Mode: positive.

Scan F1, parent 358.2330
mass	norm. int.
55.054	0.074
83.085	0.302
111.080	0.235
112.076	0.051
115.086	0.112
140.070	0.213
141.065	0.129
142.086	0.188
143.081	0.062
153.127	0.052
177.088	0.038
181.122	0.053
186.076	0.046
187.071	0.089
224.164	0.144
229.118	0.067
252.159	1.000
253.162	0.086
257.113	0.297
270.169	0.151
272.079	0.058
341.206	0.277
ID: C17H32N3O5+; most likely C17H28N2O5 as [M+NH4]+. No structure assigned. Estimated probability 0.81. It comes off at 257 s.
Annotated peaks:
  341.206 = C17H29N2O5+ loss of NH3
  270.169 = C14H24NO4+ loss of C3H8N2O
  257.113 = C11H17N2O5+
  252.159 = C14H22NO3+
  229.118 = C10H17N2O4+
  224.164 = C13H22NO2+
  187.071 = C7H11N2O4+
  186.076 = C8H12NO4+
  181.122 = C11H17O2+
  153.127 = C10H17O+
  143.081 = C6H11N2O2+
  142.086 = C7H12NO2+
  141.065 = C6H9N2O2+
  140.070 = C7H10NO2+
  115.086 = C5H11N2O+
  112.076 = C6H10NO+
  111.080 = C7H11O+
  83.085 = C6H11+
  55.054 = C4H7+

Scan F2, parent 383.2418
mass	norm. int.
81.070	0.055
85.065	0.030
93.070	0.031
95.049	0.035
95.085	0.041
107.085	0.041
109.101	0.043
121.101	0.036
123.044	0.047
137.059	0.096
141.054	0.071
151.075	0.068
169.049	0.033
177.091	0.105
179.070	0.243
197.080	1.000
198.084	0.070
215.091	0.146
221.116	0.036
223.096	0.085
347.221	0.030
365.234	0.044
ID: Ion formula C21H35O6+; adduct and structure open. Estimated probability 0.94. It comes off at 257 s.
Annotated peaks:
  223.096 = C12H15O4+
  215.091 = C10H15O5+
  197.080 = C10H13O4+
  179.070 = C10H11O3+
  177.091 = C11H13O2+
  151.075 = C9H11O2+
  141.054 = C7H9O3+
  137.059 = C8H9O2+
  123.044 = C7H7O2+
  109.101 = C8H13+
  107.085 = C8H11+
  95.085 = C7H11+
  81.070 = C6H9+

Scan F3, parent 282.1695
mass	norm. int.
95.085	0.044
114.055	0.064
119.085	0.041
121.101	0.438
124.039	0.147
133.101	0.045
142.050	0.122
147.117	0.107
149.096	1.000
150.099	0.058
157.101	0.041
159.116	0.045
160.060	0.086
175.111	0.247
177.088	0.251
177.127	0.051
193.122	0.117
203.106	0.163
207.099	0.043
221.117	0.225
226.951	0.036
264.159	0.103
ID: Ion formula C15H24NO4+; adduct and structure open. Estimated probability 1.00. It comes off at 257 s.
Annotated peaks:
  264.159 = C15H22NO3+ loss of H2O
  221.117 = C13H17O3+ loss of C2H7NO
  203.106 = C13H15O2+ loss of C2H9NO2
  193.122 = C12H17O2+ loss of C3H7NO2
  177.127 = C12H17O+
  175.111 = C12H15O+
  160.060 = C6H10NO4+
  159.116 = C12H15+
  157.101 = C12H13+
  149.096 = C10H13O+
  147.117 = C11H15+
  142.050 = C6H8NO3+
  133.101 = C10H13+
  124.039 = C6H6NO2+
  119.085 = C9H11+
  114.055 = C5H8NO2+
  95.085 = C7H11+

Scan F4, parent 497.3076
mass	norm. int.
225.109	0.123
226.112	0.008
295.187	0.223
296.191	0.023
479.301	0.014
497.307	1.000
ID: Ion formula C25H46NaO8+; adduct and structure open. Estimated probability 0.92. It comes off at 257 s.
Possible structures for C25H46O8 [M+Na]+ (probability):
  CCC1OC(=O)C(C)C(O)C(C)C(OC(C)C)C(C)(OC)CC(C)C(=O)C(C)C(O)C1(C)O (0.24)
  something else (0.76)
Annotated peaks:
  497.307 = C25H46NaO8+ precursor
  295.187 = C15H28NaO4+
  225.109 = C10H18NaO4+

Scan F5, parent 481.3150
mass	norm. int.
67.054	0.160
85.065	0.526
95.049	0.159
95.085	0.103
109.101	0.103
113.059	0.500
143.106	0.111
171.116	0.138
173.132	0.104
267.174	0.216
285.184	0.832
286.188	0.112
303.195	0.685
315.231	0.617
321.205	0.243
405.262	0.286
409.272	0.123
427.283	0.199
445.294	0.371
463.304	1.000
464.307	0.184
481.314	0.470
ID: Ion formula C27H45O7+; adduct and structure open. Estimated probability 1.00. It comes off at 257 s.
Annotated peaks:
  481.314 = C27H45O7+ precursor
  463.304 = C27H43O6+ loss of H2O
  445.294 = C27H41O5+ loss of 2 H2O
  427.283 = C27H39O4+ loss of 3 H2O
  409.272 = C27H37O3+ loss of H8O4
  405.262 = C24H37O5+ loss of C3H8O2
  321.205 = C19H29O4+
  315.231 = C21H31O2+
  303.195 = C19H27O3+
  173.132 = C13H17+
  171.116 = C13H15+
  143.106 = C8H15O2+
  113.059 = C6H9O2+
  109.101 = C8H13+
  95.085 = C7H11+
  95.049 = C6H7O+
  85.065 = C5H9O+
  67.054 = C5H7+

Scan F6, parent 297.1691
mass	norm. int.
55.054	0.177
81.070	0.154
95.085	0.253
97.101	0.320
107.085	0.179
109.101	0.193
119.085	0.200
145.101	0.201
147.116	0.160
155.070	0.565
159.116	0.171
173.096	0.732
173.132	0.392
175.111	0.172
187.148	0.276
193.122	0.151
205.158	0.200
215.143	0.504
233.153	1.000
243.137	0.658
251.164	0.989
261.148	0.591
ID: Ion formula C16H25O5+; adduct and structure open. Estimated probability 0.99. It comes off at 258 s.
Annotated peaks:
  261.148 = C16H21O3+ loss of 2 H2O
  251.164 = C15H23O3+ loss of CH2O2
  243.137 = C16H19O2+ loss of 3 H2O
  233.153 = C15H21O2+ loss of CH2O2 + H2O
  215.143 = C15H19O+ loss of CH6O4
  205.158 = C14H21O+ loss of C2H4O4
  193.122 = C12H17O2+
  187.148 = C14H19+
  175.111 = C12H15O+
  173.132 = C13H17+
  159.116 = C12H15+
  155.070 = C8H11O3+
  147.116 = C11H15+
  145.101 = C11H13+
  119.085 = C9H11+
  109.101 = C8H13+
  107.085 = C8H11+
  97.101 = C7H13+
  95.085 = C7H11+
  81.070 = C6H9+
  55.054 = C4H7+

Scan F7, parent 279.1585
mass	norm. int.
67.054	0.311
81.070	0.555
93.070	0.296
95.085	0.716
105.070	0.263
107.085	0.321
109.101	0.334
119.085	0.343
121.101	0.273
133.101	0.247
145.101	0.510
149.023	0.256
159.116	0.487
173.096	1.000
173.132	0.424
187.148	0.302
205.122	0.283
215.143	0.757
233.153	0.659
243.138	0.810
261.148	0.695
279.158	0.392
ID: C16H23O4+; most likely C16H22O4 as [M+H]+. No structure assigned. Estimated probability 0.82. It comes off at 259 s.
Annotated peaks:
  279.158 = C16H23O4+ precursor
  261.148 = C16H21O3+ loss of H2O
  243.138 = C16H19O2+ loss of 2 H2O
  233.153 = C15H21O2+ loss of CH2O2
  215.143 = C15H19O+ loss of CH2O2 + H2O
  205.122 = C13H17O2+ loss of C3H6O2
  187.148 = C14H19+ loss of C2H4O4
  173.132 = C13H17+
  173.096 = C12H13O+
  159.116 = C12H15+
  149.023 = C8H5O3+
  145.101 = C11H13+
  133.101 = C10H13+
  119.085 = C9H11+
  109.101 = C8H13+
  107.085 = C8H11+
  105.070 = C8H9+
  95.085 = C7H11+
  93.070 = C7H9+
  81.070 = C6H9+
  67.054 = C5H7+

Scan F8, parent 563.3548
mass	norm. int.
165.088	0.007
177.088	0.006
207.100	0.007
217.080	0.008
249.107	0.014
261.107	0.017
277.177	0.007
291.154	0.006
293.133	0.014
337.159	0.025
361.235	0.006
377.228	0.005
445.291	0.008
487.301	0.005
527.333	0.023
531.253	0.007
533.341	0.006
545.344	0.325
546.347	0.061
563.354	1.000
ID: C30H52NaO8+; most likely C30H52O8 as [M+Na]+. No structure assigned. Class: Prenol lipids. Estimated probability 0.95. It comes off at 260 s.
Annotated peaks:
  563.354 = C30H52NaO8+ precursor
  545.344 = C30H50NaO7+ loss of H2O

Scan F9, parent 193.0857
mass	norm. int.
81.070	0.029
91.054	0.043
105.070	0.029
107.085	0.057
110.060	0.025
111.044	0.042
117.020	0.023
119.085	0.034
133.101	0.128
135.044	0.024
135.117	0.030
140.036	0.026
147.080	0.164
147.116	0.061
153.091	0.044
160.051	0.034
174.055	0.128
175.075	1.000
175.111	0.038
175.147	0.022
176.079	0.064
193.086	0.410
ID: Ion formula C11H13O3+; adduct and structure open. Estimated probability 1.00. It comes off at 260 s.
Annotated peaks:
  193.086 = C11H13O3+ precursor
  175.075 = C11H11O2+ loss of H2O
  147.080 = C10H11O+ loss of CH2O2
  111.044 = C6H7O2+ loss of C5H6O
  107.085 = C8H11+ loss of C3H2O3
  91.054 = C7H7+

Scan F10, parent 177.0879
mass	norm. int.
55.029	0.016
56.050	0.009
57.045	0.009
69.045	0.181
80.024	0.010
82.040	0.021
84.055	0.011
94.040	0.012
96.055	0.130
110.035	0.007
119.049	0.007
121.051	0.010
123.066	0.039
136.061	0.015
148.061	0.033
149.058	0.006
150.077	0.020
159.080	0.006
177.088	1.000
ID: Ion formula C7H9N6+; adduct and structure open. Estimated probability 0.99. It comes off at 261 s.
Annotated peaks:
  177.088 = C7H9N6+ precursor
  150.077 = C6H8N5+ loss of HCN
  148.061 = C6H6N5+ loss of CH3N
  136.061 = C5H6N5+ loss of C2H3N
  123.066 = C5H7N4+ loss of C2H2N2
  121.051 = C5H5N4+ loss of C2H4N2
  96.055 = C4H6N3+ loss of C3H3N3
  94.040 = C4H4N3+ loss of C3H5N3
  84.055 = C3H6N3+ loss of C4H3N3
  82.040 = C3H4N3+ loss of C4H5N3
  80.024 = C3H2N3+ loss of C4H7N3
  69.045 = C3H5N2+
  57.045 = C2H5N2+
  56.050 = C3H6N+
  55.029 = C2H3N2+

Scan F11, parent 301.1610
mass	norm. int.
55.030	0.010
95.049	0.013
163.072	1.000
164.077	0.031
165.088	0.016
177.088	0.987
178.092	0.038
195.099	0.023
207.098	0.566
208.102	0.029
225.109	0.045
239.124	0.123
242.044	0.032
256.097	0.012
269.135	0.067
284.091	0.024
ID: C11H21N6O4+; most likely C11H20N6O4 as [M+H]+. No structure assigned. Estimated probability 0.90. It comes off at 262 s.
Possible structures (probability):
  COCNc1nc(N(CO)COC)nc(N(CO)COC)n1 as [M+H-H2O]+ (0.18)
  COCNc1nc(NC(C)=O)nc(N(COC)COC)n1 as [M+H]+ (0.07)
  COCN(CO)c1nc(NCO)nc(N(COC)COC)n1 as [M+H-H2O]+ (0.06)
  COCNc1nc(N(C)COC)nc(N(C=O)COC)n1 as [M+H]+ (0.04)
  something else (0.65)
Annotated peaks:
  269.135 = C10H17N6O3+ loss of CH4O
  239.124 = C9H15N6O2+ loss of C2H6O2
  225.109 = C8H13N6O2+ loss of C3H8O2
  207.098 = C8H11N6O+ loss of C3H10O3
  163.072 = C6H7N6+

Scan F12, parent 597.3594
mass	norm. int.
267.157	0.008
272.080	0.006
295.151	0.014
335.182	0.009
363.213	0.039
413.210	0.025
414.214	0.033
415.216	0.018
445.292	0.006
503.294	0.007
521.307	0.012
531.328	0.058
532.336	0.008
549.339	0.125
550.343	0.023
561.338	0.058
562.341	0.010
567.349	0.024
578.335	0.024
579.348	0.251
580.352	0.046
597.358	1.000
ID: C30H54NaO10+; most likely C30H54O10 as [M+Na]+. No structure assigned. Estimated probability 0.96. It comes off at 264 s.
Annotated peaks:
  597.358 = C30H54NaO10+ precursor
  579.348 = C30H52NaO9+ loss of H2O
  567.349 = C29H52NaO9+ loss of CH2O
  549.339 = C29H50NaO8+ loss of CH4O2
  521.307 = C27H46NaO8+ loss of C3H8O2
  363.213 = C19H32NaO5+
  295.151 = C14H24NaO5+

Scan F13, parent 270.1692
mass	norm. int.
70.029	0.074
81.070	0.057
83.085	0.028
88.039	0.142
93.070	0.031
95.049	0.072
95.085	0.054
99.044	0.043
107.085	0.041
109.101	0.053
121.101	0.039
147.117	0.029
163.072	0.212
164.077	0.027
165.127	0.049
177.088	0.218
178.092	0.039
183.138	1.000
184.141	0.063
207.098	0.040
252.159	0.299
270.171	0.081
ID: C14H24NO4+; most likely C14H23NO4 as [M+H]+. No structure assigned. Estimated probability 0.82. It comes off at 265 s.
Annotated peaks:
  270.171 = C14H24NO4+ precursor
  252.159 = C14H22NO3+ loss of H2O
  183.138 = C11H19O2+ loss of C3H5NO2
  165.127 = C11H17O+
  109.101 = C8H13+
  107.085 = C8H11+
  99.044 = C5H7O2+
  95.085 = C7H11+
  95.049 = C6H7O+
  88.039 = C3H6NO2+
  81.070 = C6H9+
  70.029 = C3H4NO+

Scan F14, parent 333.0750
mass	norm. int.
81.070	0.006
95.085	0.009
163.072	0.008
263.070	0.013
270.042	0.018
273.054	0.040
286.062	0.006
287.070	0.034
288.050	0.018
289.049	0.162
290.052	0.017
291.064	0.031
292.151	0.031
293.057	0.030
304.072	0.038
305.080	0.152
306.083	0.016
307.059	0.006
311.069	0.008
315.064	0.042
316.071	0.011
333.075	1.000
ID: Ion formula C20H13O5+; adduct and structure open. Estimated probability 0.99. It comes off at 265 s.
Annotated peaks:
  333.075 = C20H13O5+ precursor
  315.064 = C20H11O4+ loss of H2O
  305.080 = C19H13O4+ loss of CO
  304.072 = C19H12O4+•
  291.064 = C18H11O4+ loss of C2H2O
  287.070 = C19H11O3+ loss of CH2O2
  263.070 = C17H11O3+ loss of C3H2O2

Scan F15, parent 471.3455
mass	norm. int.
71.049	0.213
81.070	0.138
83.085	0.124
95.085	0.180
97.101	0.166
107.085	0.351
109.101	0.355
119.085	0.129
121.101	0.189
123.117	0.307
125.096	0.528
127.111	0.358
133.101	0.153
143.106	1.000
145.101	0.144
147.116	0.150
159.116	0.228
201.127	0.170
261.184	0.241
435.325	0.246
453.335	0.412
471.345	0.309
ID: Ion formula C30H47O4+; adduct and structure open. Estimated probability 1.00. It comes off at 267 s.
Annotated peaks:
  471.345 = C30H47O4+ precursor
  453.335 = C30H45O3+ loss of H2O
  435.325 = C30H43O2+ loss of 2 H2O
  261.184 = C17H25O2+
  201.127 = C14H17O+
  159.116 = C12H15+
  147.116 = C11H15+
  145.101 = C11H13+
  143.106 = C8H15O2+
  133.101 = C10H13+
  127.111 = C8H15O+
  125.096 = C8H13O+
  123.117 = C9H15+
  119.085 = C9H11+
  109.101 = C8H13+
  107.085 = C8H11+
  97.101 = C7H13+
  95.085 = C7H11+
  83.085 = C6H11+
  81.070 = C6H9+
  71.049 = C4H7O+

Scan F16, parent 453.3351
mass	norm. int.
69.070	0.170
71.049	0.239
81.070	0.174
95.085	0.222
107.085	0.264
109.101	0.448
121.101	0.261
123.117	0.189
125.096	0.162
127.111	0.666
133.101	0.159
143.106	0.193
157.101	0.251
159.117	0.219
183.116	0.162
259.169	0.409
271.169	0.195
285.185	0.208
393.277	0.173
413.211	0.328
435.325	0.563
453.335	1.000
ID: Ion formula C30H45O3+; adduct and structure open. Estimated probability 1.00. May be an in-source fragment of F15. It comes off at 267 s.
Annotated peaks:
  453.335 = C30H45O3+ precursor
  435.325 = C30H43O2+ loss of H2O
  393.277 = C27H37O2+ loss of C3H8O
  285.185 = C19H25O2+
  271.169 = C18H23O2+
  259.169 = C17H23O2+
  183.116 = C14H15+
  159.117 = C12H15+
  157.101 = C12H13+
  143.106 = C8H15O2+
  133.101 = C10H13+
  127.111 = C8H15O+
  125.096 = C8H13O+
  123.117 = C9H15+
  109.101 = C8H13+
  107.085 = C8H11+
  95.085 = C7H11+
  81.070 = C6H9+
  71.049 = C4H7O+
  69.070 = C5H9+

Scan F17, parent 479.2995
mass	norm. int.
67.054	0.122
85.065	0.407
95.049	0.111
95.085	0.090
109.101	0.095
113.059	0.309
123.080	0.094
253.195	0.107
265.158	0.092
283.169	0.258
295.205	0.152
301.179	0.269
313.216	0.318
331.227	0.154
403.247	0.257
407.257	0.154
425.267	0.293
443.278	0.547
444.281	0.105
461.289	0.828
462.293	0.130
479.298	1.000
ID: Ion formula C27H43O7+; adduct and structure open. Estimated probability 1.00. It comes off at 268 s.
Annotated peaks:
  479.298 = C27H43O7+ precursor
  461.289 = C27H41O6+ loss of H2O
  443.278 = C27H39O5+ loss of 2 H2O
  425.267 = C27H37O4+ loss of 3 H2O
  407.257 = C27H35O3+ loss of H8O4
  403.247 = C24H35O5+ loss of C3H8O2
  331.227 = C21H31O3+
  313.216 = C21H29O2+
  301.179 = C19H25O3+
  253.195 = C19H25+
  123.080 = C8H11O+
  113.059 = C6H9O2+
  109.101 = C8H13+
  95.085 = C7H11+
  95.049 = C6H7O+
  85.065 = C5H9O+
  67.054 = C5H7+

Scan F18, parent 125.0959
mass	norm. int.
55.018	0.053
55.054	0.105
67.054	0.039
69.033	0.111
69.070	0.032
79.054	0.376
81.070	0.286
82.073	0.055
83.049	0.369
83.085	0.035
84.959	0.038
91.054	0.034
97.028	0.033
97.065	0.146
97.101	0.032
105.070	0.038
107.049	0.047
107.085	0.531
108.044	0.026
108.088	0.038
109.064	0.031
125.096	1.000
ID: Ion formula C8H13O+; adduct and structure open. Estimated probability 1.00. May be an in-source fragment of F15. It comes off at 268 s.
Annotated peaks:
  125.096 = C8H13O+ precursor
  109.064 = C7H9O+ loss of CH4
  107.085 = C8H11+ loss of H2O
  97.101 = C7H13+ loss of CO
  97.065 = C6H9O+ loss of C2H4
  91.054 = C7H7+ loss of CH6O
  83.085 = C6H11+ loss of C2H2O
  83.049 = C5H7O+ loss of C3H6
  81.070 = C6H9+ loss of C2H4O
  79.054 = C6H7+ loss of C2H6O
  69.070 = C5H9+ loss of C3H4O
  69.033 = C4H5O+ loss of C4H8
  67.054 = C5H7+ loss of C3H6O
  55.054 = C4H7+ loss of C4H6O
  55.018 = C3H3O+ loss of C5H10

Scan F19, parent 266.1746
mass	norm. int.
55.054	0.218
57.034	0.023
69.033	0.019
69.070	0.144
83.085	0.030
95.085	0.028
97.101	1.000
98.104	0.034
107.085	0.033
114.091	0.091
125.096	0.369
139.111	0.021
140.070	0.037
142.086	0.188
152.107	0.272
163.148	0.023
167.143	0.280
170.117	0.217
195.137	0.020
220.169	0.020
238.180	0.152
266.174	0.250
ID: Ion formula C15H24NO3+; adduct and structure open. Estimated probability 0.99. It comes off at 270 s.
Annotated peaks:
  266.174 = C15H24NO3+ precursor
  238.180 = C14H24NO2+ loss of CO
  170.117 = C9H16NO2+ loss of C6H8O
  167.143 = C11H19O+ loss of C4H5NO2
  152.107 = C9H14NO+
  142.086 = C7H12NO2+
  125.096 = C8H13O+
  114.091 = C6H12NO+
  97.101 = C7H13+
  69.070 = C5H9+
  55.054 = C4H7+

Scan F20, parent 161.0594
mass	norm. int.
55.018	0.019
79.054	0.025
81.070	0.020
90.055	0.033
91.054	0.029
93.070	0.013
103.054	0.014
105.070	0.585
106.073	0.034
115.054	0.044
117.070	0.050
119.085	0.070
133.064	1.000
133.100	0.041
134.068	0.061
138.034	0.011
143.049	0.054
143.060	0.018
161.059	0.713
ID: Ion formula C10H9O2+; adduct and structure open. Estimated probability 1.00. It comes off at 270 s.
Annotated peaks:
  161.059 = C10H9O2+ precursor
  143.049 = C10H7O+ loss of H2O
  133.064 = C9H9O+ loss of CO
  117.070 = C9H9+ loss of CO2
  115.054 = C9H7+ loss of CH2O2
  105.070 = C8H9+ loss of C2O2

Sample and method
Species: Alternaria
Instrument: Q Exactive
Time: 3 weeks
Method: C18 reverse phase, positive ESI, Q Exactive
Extract: ethyl acetate
Material: fungal culture extract
Study: Chemical and Genetic Fungal Diversity
